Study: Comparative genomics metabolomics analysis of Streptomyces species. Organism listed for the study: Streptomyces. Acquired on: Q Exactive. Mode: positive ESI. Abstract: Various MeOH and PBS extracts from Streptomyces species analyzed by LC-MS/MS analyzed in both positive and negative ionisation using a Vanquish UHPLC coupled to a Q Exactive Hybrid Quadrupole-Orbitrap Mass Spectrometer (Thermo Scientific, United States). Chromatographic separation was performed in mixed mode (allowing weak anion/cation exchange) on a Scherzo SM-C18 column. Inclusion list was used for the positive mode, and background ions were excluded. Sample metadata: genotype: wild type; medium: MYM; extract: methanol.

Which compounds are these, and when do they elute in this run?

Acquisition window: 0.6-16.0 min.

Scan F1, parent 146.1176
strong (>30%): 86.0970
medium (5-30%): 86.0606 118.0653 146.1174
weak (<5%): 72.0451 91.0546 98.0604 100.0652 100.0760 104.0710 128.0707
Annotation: The ion is C7H16NO2+. Retention 4.4 min.
Peak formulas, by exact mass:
- 146.1174 C7H16NO2+ (precursor)
- 86.0970 C5H12N+ loss of C2H4O2
- 86.0606 C4H8NO+ loss of C3H8O

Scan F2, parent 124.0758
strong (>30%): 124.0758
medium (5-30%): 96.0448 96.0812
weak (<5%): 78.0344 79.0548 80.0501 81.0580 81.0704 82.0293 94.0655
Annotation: The ion is C7H10NO+. Retention 4.4 min.
Peak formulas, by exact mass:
- 124.0758 C7H10NO+ (precursor)
- 96.0812 C6H10N+ loss of CO
- 96.0448 C5H6NO+ loss of C2H4
- 81.0704 C6H9+ loss of HNCO
- 80.0501 C5H6N+ loss of C2H4O
- 79.0548 C6H7+ loss of CH3NO

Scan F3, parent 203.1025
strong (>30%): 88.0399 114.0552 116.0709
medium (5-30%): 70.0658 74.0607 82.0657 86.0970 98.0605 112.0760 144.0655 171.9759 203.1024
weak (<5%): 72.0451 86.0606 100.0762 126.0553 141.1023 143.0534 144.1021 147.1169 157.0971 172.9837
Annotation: The ion is C8H15N2O4+. Retention 5.1 min.
Peak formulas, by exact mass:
- 203.1024 C8H15N2O4+ (precursor)
- 144.0655 C6H10NO3+ loss of C2H5NO
- 116.0709 C5H10NO2+ loss of C3H5NO2
- 114.0552 C5H8NO2+ loss of C3H7NO2
- 112.0760 C6H10NO+ loss of C2H5NO3
- 98.0605 C5H8NO+
- 88.0399 C3H6NO2+
- 86.0970 C5H12N+
- 86.0606 C4H8NO+
- 82.0657 C5H8N+
- 74.0607 C3H8NO+
- 70.0658 C4H8N+

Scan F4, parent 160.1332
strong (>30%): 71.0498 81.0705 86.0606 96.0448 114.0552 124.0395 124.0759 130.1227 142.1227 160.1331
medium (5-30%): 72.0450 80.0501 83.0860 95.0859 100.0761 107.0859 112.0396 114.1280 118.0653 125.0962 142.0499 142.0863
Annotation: The ion is C8H18NO2+. Retention 4.9 min.
Peak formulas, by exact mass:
- 160.1331 C8H18NO2+ (precursor)
- 142.1227 C8H16NO+ loss of H2O
- 130.1227 C7H16NO+ loss of CH2O
- 125.0962 C8H13O+ loss of H2O + NH3
- 114.1280 C7H16N+ loss of CH2O2
- 107.0859 C8H11+ loss of 2 H2O + NH3
- 100.0761 C5H10NO+ loss of C3H8O
- 95.0859 C7H11+ loss of CH7NO2
- 86.0606 C4H8NO+ loss of C4H10O
- 83.0860 C6H11+ loss of C2H7NO2
- 81.0705 C6H9+ loss of C2H9NO2
- 80.0501 C5H6N+ loss of C3H12O2
- 72.0450 C3H6NO+ loss of C5H12O
- 71.0498 C4H7O+ loss of C4H11NO

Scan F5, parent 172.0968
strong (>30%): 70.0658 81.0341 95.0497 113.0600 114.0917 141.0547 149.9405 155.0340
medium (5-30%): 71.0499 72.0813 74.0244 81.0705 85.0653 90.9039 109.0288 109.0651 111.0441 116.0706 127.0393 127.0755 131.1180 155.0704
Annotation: The ion is C8H14NO3+. Retention 4.8 min.
Peak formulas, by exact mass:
- 155.0704 C8H11O3+ loss of NH3
- 141.0547 C7H9O3+ loss of CH5N
- 127.0755 C7H11O2+ loss of CH3NO
- 127.0393 C6H7O3+ loss of C2H7N
- 116.0706 C5H10NO2+ loss of C3H4O
- 114.0917 C6H12NO+ loss of C2H2O2
- 113.0600 C6H9O2+ loss of C2H5NO
- 111.0441 C6H7O2+ loss of C2H7NO
- 109.0651 C7H9O+ loss of CH5NO2
- 109.0288 C6H5O2+ loss of C2H9NO
- 95.0497 C6H7O+ loss of C2H7NO2
- 85.0653 C5H9O+ loss of C3H5NO2
- 81.0705 C6H9+ loss of C2H5NO3
- 81.0341 C5H5O+ loss of C3H9NO2
- 74.0244 C2H4NO2+ loss of C6H10O
- 72.0813 C4H10N+
- 71.0499 C4H7O+
- 70.0658 C4H8N+

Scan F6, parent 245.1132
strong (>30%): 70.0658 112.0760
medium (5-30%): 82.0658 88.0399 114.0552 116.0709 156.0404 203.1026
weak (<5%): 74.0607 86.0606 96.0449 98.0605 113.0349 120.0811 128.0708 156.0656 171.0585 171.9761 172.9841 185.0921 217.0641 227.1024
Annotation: Likely formula C10H16N2O5 ([M+H]+, ion C10H17N2O5+). Class: Carboxylic acids and derivatives. Retention 4.9 min.
Structure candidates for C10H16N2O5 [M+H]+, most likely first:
- CC(=O)N1CCCC1C(=O)NC(CO)C(=O)O (in silico) 9%
- Prolylglutamic acid, O=C(O)CCC(NC(=O)C1CCCN1)C(=O)O 3%
- something else 88%
Peak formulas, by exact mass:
- 203.1026 C8H15N2O4+ loss of C2H2O
- 120.0811 C8H10N+
- 116.0709 C5H10NO2+
- 114.0552 C5H8NO2+
- 112.0760 C6H10NO+
- 96.0449 C5H6NO+
- 88.0399 C3H6NO2+
- 86.0606 C4H8NO+
- 82.0658 C5H8N+
- 74.0607 C3H8NO+
- 70.0658 C4H8N+

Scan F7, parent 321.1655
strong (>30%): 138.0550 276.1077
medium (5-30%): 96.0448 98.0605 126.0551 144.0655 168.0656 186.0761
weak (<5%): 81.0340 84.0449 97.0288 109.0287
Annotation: The ion is C13H25N2O7+. Class: Organooxygen compounds. Retention 5.2 min.
Peak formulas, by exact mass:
- 276.1077 C11H18NO7+ loss of C2H7N
- 186.0761 C8H12NO4+
- 168.0656 C8H10NO3+
- 144.0655 C6H10NO3+
- 138.0550 C7H8NO2+
- 126.0551 C6H8NO2+
- 98.0605 C5H8NO+
- 96.0448 C5H6NO+

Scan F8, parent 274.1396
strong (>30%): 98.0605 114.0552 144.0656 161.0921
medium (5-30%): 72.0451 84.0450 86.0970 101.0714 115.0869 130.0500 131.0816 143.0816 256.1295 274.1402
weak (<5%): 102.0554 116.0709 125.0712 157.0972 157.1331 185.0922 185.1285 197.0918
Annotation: Likely formula C11H19N3O5 ([M+H]+, ion C11H20N3O5+). Retention 4.5 min.
Structure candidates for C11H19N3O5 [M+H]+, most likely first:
- CNC(=O)CCC(NC(=O)CCNC(C)=O)C(=O)O (in silico) 13%
- CC(=O)NC(C)C(=O)NC(C)C(=O)NC(C)C(=O)O 12%
- something else 75%
Peak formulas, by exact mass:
- 274.1402 C11H20N3O5+ (precursor)
- 256.1295 C11H18N3O4+ loss of H2O
- 185.0922 C8H13N2O3+ loss of C3H7NO2
- 161.0921 C6H13N2O3+
- 144.0656 C6H10NO3+
- 143.0816 C6H11N2O2+
- 131.0816 C5H11N2O2+
- 130.0500 C5H8NO3+
- 115.0869 C5H11N2O+
- 114.0552 C5H8NO2+
- 101.0714 C4H9N2O+
- 98.0605 C5H8NO+
- 86.0970 C5H12N+
- 84.0450 C4H6NO+
- 72.0451 C3H6NO+

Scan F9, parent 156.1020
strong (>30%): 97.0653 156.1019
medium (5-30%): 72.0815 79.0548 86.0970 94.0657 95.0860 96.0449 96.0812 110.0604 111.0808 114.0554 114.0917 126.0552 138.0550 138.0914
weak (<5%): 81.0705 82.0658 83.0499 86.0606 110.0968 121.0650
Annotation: The ion is C8H14NO2+. Retention 5.0 min.
Peak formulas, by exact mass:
- 156.1019 C8H14NO2+ (precursor)
- 138.0914 C8H12NO+ loss of H2O
- 126.0552 C6H8NO2+ loss of C2H6
- 114.0917 C6H12NO+ loss of C2H2O
- 114.0554 C5H8NO2+ loss of C3H6
- 111.0808 C7H11O+ loss of CH3NO
- 110.0604 C6H8NO+ loss of C2H6O
- 97.0653 C6H9O+ loss of C2H5NO
- 96.0812 C6H10N+ loss of C2H4O2
- 96.0449 C5H6NO+ loss of C3H8O
- 95.0860 C7H11+ loss of CH3NO2
- 94.0657 C6H8N+ loss of C2H6O2
- 86.0970 C5H12N+ loss of C3H2O2
- 86.0606 C4H8NO+ loss of C4H6O
- 79.0548 C6H7+ loss of C2H7NO2
- 72.0815 C4H10N+ loss of C4H4O2

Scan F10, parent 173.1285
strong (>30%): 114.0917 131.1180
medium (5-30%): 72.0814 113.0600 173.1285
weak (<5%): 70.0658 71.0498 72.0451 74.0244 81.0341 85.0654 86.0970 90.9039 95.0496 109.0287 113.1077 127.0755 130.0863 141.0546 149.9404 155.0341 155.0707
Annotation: C8H16N2O2, seen as [M+H]+. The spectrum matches N-(4-acetamidobutyl)acetamide, C(CCNC(C)=O)CNC(C)=O (MSI level 2). Retention 5.0 min.
Peak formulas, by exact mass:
- 173.1285 C8H17N2O2+ (precursor)
- 131.1180 C6H15N2O+ loss of C2H2O
- 114.0917 C6H12NO+ loss of C2H5NO
- 113.1077 C6H13N2+ loss of C2H4O2
- 72.0814 C4H10N+
- 72.0451 C3H6NO+

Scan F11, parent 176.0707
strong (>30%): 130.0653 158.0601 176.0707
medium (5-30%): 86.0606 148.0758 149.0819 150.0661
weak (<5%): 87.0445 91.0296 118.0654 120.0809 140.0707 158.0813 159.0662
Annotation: Likely formula C10H9NO2 ([M+H]+, ion C10H10NO2+). Retention 5.0 min.
Peak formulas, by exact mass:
- 176.0707 C10H10NO2+ (precursor)
- 158.0601 C10H8NO+ loss of H2O
- 148.0758 C9H10NO+ loss of CO
- 130.0653 C9H8N+ loss of CH2O2

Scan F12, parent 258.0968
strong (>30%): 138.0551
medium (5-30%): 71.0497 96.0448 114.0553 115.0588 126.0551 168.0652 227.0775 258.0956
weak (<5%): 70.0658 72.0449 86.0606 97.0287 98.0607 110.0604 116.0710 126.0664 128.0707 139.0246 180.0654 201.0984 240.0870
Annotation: The ion is C11H16NO6+. Retention 4.6 min.
Structure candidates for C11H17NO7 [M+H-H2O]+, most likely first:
- C=CC(=O)N(C(C)=O)C1C(O)OC(CO)C(O)C1O 25%
- CC(O)=NC1C2OCC(O2)C(O)C1OC(C)C(=O)O 3%
- something else 72%
Peak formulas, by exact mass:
- 258.0956 C11H16NO6+ (precursor)
- 168.0652 C8H10NO3+ loss of C3H6O3
- 138.0551 C7H8NO2+
- 126.0551 C6H8NO2+
- 114.0553 C5H8NO2+
- 98.0607 C5H8NO+
- 96.0448 C5H6NO+
- 71.0497 C4H7O+

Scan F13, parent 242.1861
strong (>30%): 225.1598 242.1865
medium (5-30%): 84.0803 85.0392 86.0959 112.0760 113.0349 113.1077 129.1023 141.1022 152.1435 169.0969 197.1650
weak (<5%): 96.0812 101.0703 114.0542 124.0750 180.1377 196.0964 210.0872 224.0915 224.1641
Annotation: Likely formula C12H23N3O2 ([M+H]+, ion C12H24N3O2+). Retention 4.5 min.
Structure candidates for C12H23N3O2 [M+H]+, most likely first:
- 3-(4-aminobutyl)-6-(2-methylpropyl)piperazine-2,5-dione, CC(C)CC1NC(=O)C(CCCCN)NC1=O 40%
- 3-(4-aminobutyl)-6-[(2S)-butan-2-yl]piperazine-2,5-dione, CCC(C)C1NC(=O)C(CCCCN)NC1=O (in silico) 10%
- something else 50%
Peak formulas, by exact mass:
- 242.1865 C12H24N3O2+ (precursor)
- 225.1598 C12H21N2O2+ loss of NH3
- 197.1650 C11H21N2O+ loss of CH3NO
- 169.0969 C8H13N2O2+ loss of C4H11N
- 152.1435 C10H18N+ loss of C2H6N2O2
- 141.1022 C7H13N2O+
- 129.1023 C6H13N2O+
- 113.1077 C6H13N2+
- 113.0349 C4H5N2O2+
- 112.0760 C6H10NO+
- 86.0959 C5H12N+
- 85.0392 C3H5N2O+
- 84.0803 C5H10N+

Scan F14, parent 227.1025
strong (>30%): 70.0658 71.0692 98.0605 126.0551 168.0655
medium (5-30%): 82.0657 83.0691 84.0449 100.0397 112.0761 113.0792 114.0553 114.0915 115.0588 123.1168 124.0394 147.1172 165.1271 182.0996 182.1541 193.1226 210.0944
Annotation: The ion is C10H15N2O4+. Retention 5.4 min.
Peak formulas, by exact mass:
- 168.0655 C8H10NO3+ loss of C2H5NO
- 126.0551 C6H8NO2+
- 124.0394 C6H6NO2+
- 123.1168 C9H15+
- 114.0915 C6H12NO+
- 114.0553 C5H8NO2+
- 112.0761 C6H10NO+
- 100.0397 C4H6NO2+
- 98.0605 C5H8NO+
- 84.0449 C4H6NO+
- 82.0657 C5H8N+
- 70.0658 C4H8N+

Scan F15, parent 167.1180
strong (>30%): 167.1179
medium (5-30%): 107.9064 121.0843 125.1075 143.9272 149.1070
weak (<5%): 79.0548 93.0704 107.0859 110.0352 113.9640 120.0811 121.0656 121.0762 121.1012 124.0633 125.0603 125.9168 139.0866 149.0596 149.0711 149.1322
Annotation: Likely formula C9H14N2O ([M+H]+, ion C9H15N2O+). Retention 4.7 min.
Structure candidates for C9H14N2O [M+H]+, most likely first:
- 1-[2-(2-methylpropyl)-1H-imidazol-5-yl]ethanone, CC(=O)c1cnc(CC(C)C)[nH]1 10%
- CCCCc1ncc(C(C)=O)[nH]1 (in silico) 10%
- 1-[5-(2-methylpropyl)-1H-pyrazol-3-yl]ethanone, CC(=O)c1cc(CC(C)C)[nH]n1 4%
- something else 76%
Peak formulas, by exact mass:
- 167.1179 C9H15N2O+ (precursor)
- 149.1070 C9H13N2+ loss of H2O
- 139.0866 C7H11N2O+ loss of C2H4
- 125.1075 C7H13N2+ loss of C2H2O
- 124.0633 C6H8N2O+•
- 121.0762 C7H9N2+ loss of C2H6O
- 121.0656 C8H9O+ loss of CH6N2
- 120.0811 C8H10N+ loss of CH5NO
- 107.0859 C8H11+ loss of CH4N2O
- 93.0704 C7H9+ loss of C2H6N2O
- 79.0548 C6H7+ loss of C3H8N2O

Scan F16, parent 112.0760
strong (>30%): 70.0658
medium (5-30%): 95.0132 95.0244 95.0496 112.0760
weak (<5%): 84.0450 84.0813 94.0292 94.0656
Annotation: The ion is C6H10NO+. Retention 5.3 min.
Peak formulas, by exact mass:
- 112.0760 C6H10NO+ (precursor)
- 95.0496 C6H7O+ loss of NH3
- 70.0658 C4H8N+ loss of C2H2O

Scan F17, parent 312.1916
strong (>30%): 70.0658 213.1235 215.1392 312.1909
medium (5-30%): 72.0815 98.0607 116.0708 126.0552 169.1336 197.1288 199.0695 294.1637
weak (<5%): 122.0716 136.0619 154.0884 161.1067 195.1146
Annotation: Likely formula C15H25N3O4 ([M+H]+, ion C15H26N3O4+). Retention 4.7 min.
Structure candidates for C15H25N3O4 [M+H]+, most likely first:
- Pro-Pro-Val, CC(C)C(NC(=O)C1CCCN1C(=O)C1CCCN1)C(=O)O 39%
- Val-pro-pro, CC(C)C(N)C(=O)N1CCCC1C(=O)N1CCCC1C(=O)O 11%
- Pro-Val-Pro, CC(C)C(NC(=O)C1CCCN1)C(=O)N1CCCC1C(=O)O 7%
- something else 43%
Peak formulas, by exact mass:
- 312.1909 C15H26N3O4+ (precursor)
- 215.1392 C10H19N2O3+ loss of C5H7NO
- 213.1235 C10H17N2O3+ loss of C5H9NO
- 197.1288 C10H17N2O2+
- 169.1336 C9H17N2O+
- 126.0552 C6H8NO2+
- 116.0708 C5H10NO2+
- 98.0607 C5H8NO+
- 72.0815 C4H10N+
- 70.0658 C4H8N+

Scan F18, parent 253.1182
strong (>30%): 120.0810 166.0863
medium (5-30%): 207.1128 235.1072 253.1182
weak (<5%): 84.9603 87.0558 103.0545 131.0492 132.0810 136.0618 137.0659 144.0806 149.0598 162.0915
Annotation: Level 3: C12H16N2O4 | [M+H]+ | Ser-phe or isomer | C(c1ccccc1)C(NC(=O)C(N)CO)C(=O)O. Compound class: Organic acids and derivatives > Carboxylic acids and derivatives. Retention 5.1 min.
Peak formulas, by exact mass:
- 253.1182 C12H17N2O4+ (precursor)
- 235.1072 C12H15N2O3+ loss of H2O
- 207.1128 C11H15N2O2+ loss of CH2O2
- 166.0863 C9H12NO2+ loss of C3H5NO2
- 162.0915 C10H12NO+ loss of C2H5NO3
- 149.0598 C9H9O2+
- 144.0806 C10H10N+
- 131.0492 C9H7O+
- 120.0810 C8H10N+
- 87.0558 C3H7N2O+

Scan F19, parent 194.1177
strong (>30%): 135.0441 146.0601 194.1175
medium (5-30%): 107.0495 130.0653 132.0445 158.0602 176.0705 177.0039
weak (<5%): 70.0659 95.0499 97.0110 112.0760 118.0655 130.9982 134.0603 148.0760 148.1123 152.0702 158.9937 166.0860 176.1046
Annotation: Likely formula C11H15NO2 ([M+H]+, ion C11H16NO2+). Retention 4.5 min.
Structure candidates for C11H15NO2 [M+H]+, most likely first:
- 2-phenyl-2-(propylamino)acetic acid, CCCNC(C(=O)O)c1ccccc1 22%
- something else 78%
Peak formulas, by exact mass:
- 194.1175 C11H16NO2+ (precursor)
- 146.0601 C9H8NO+ loss of C2H8O
- 135.0441 C8H7O2+ loss of C3H9N
- 132.0445 C8H6NO+ loss of C3H10O
- 130.0653 C9H8N+ loss of C2H8O2
- 107.0495 C7H7O+ loss of C4H9NO

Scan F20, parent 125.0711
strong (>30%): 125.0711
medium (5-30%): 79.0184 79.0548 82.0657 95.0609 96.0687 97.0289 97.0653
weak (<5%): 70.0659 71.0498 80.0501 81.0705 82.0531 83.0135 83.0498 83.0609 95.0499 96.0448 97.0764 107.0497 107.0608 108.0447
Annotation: The ion is C6H9N2O+. Retention 5.4 min.
Peak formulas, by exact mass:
- 125.0711 C6H9N2O+ (precursor)
- 107.0608 C6H7N2+ loss of H2O
- 97.0764 C5H9N2+ loss of CO
- 95.0609 C5H7N2+ loss of CH2O
- 83.0609 C4H7N2+ loss of C2H2O
- 83.0498 C5H7O+ loss of CH2N2
- 82.0657 C5H8N+ loss of HNCO
- 80.0501 C5H6N+ loss of CH3NO
- 79.0184 C5H3O+ loss of CH6N2
- 71.0498 C4H7O+ loss of C2H2N2
- 70.0659 C4H8N+ loss of C2HNO

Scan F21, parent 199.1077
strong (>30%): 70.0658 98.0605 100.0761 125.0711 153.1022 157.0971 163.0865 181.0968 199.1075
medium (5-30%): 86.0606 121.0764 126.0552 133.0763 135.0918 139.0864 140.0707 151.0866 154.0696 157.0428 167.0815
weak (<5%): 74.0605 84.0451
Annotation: The ion is C9H15N2O3+. Retention 4.5 min.
Peak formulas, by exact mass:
- 199.1075 C9H15N2O3+ (precursor)
- 181.0968 C9H13N2O2+ loss of H2O
- 167.0815 C8H11N2O2+ loss of CH4O
- 163.0865 C9H11N2O+ loss of 2 H2O
- 157.0971 C7H13N2O2+ loss of C2H2O
- 153.1022 C8H13N2O+ loss of CH2O2
- 151.0866 C8H11N2O+ loss of CH4O2
- 140.0707 C7H10NO2+ loss of C2H5NO
- 139.0864 C7H11N2O+ loss of C2H4O2
- 135.0918 C8H11N2+ loss of CH2O2 + H2O
- 133.0763 C8H9N2+ loss of CH6O3
- 126.0552 C6H8NO2+ loss of C3H7NO
- 125.0711 C6H9N2O+ loss of C3H6O2
- 121.0764 C7H9N2+ loss of C2H6O3
- 100.0761 C5H10NO+ loss of C4H5NO2
- 98.0605 C5H8NO+
- 86.0606 C4H8NO+
- 84.0451 C4H6NO+
- 74.0605 C3H8NO+
- 70.0658 C4H8N+

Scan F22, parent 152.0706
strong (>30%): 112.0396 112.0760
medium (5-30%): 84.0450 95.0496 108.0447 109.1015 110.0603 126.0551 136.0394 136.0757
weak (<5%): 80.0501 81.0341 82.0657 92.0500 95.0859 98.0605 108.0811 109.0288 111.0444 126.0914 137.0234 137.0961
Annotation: The ion is C8H10NO2+. Retention 5.4 min.
Peak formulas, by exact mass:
- 136.0394 C7H6NO2+ loss of CH4
- 126.0551 C6H8NO2+ loss of C2H2
- 112.0396 C5H6NO2+ loss of C3H4
- 111.0444 C6H7O2+ loss of C2H3N
- 110.0603 C6H8NO+ loss of C2H2O
- 108.0447 C6H6NO+ loss of C2H4O
- 95.0496 C6H7O+ loss of C2H3NO
- 84.0450 C4H6NO+ loss of C4H4O
